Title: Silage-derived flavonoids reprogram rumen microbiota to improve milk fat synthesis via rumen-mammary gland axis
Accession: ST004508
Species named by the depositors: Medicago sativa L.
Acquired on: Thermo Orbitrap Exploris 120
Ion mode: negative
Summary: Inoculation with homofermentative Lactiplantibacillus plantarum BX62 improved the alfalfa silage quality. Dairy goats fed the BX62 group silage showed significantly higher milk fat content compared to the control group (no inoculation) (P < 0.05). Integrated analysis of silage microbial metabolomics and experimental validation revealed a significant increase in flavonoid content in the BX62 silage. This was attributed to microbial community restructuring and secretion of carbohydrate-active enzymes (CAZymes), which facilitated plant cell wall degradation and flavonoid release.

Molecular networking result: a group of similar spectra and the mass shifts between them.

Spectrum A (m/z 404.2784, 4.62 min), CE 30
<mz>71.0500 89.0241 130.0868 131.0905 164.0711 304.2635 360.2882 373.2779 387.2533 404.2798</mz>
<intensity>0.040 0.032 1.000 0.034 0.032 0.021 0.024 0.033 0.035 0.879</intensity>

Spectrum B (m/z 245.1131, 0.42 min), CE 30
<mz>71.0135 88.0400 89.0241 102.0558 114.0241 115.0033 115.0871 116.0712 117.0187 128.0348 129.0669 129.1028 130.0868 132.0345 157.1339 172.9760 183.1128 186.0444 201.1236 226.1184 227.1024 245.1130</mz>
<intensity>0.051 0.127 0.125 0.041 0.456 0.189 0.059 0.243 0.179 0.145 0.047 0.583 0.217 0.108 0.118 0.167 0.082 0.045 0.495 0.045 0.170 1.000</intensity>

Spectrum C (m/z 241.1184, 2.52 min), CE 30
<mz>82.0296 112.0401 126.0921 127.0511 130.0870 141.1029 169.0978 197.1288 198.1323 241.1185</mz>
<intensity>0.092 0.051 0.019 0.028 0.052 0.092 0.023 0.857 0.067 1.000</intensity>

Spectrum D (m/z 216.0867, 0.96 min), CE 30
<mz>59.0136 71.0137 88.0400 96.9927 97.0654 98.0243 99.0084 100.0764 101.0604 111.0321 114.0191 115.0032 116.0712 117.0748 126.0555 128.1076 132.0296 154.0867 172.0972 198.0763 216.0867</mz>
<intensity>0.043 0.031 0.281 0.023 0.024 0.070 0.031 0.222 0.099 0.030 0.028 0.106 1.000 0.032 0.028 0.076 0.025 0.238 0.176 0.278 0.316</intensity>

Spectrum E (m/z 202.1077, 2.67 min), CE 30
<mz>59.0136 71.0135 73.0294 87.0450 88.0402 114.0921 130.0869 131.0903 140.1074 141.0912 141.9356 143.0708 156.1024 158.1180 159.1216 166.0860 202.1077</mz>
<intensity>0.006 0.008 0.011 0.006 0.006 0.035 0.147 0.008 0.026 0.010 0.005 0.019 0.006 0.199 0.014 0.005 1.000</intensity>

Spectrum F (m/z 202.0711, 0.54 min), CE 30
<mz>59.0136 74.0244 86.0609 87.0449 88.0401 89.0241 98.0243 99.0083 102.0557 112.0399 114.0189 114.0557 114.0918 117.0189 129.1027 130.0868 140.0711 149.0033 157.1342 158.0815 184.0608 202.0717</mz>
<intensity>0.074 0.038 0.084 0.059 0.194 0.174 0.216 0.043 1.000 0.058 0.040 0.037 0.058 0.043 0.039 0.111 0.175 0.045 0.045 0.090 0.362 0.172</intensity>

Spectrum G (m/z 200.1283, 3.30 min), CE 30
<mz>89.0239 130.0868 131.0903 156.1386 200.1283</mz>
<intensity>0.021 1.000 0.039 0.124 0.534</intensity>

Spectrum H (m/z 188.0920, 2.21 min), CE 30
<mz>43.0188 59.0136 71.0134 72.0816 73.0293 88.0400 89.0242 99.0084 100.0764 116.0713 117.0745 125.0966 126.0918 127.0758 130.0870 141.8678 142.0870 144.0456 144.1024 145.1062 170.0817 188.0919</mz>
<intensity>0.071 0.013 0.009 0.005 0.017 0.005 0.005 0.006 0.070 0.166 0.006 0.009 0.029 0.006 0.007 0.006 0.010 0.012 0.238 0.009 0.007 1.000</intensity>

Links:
H to E: +14.0156, +CH2
H to D: +27.9947, +CO
G to E: +1.9794, +O -CH2
E to C: +39.0107, +C2HN
F to D: +14.0156, +CH2
D to B: +29.0264, +CH3N
G to A: +204.1502, +C14H20O

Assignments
H: Level 2: N-Lactoyl-valine (N-Lac-Val) | C8H15NO4 | [M-H]- | CC(O)C(O)=NC(C(=O)O)C(C)C. Class: Organic acids and derivatives > Carboxylic acids and derivatives.
E: Peaks explained: 158.1180 C8H16NO2-, 130.0869 C6H12NO2-, 114.0921 C6H12NO-. Ion formula C9H16NO4-; adduct and structure open. Class: Carboxylic acids and derivatives. Confidence 1.00.
D: Likely formula C9H15NO5 ([M-H]-, ion C9H14NO5-). Class: Carboxylic acids and derivatives. Confidence 1.00.
G: Likely formula C10H19NO3 ([M-H]-, ion C10H18NO3-). Class: Carboxylic acids and derivatives. Confidence 0.99.
C: Ion formula C11H17N2O4-; adduct and structure open. Class: Carboxylic acids and derivatives.
F: Ion formula C8H12NO5-; adduct and structure open. Class: Carboxylic acids and derivatives.
B: Peaks explained: 201.1236 C9H17N2O3-, 129.1028 C6H13N2O-. Likely formula C10H18N2O5 ([M-H]-, ion C10H17N2O5-). Class: Carboxylic acids and derivatives. Confidence 1.00.
A: Tentative composition C24H38NO4-. Class: Carboxylic acids and derivatives.
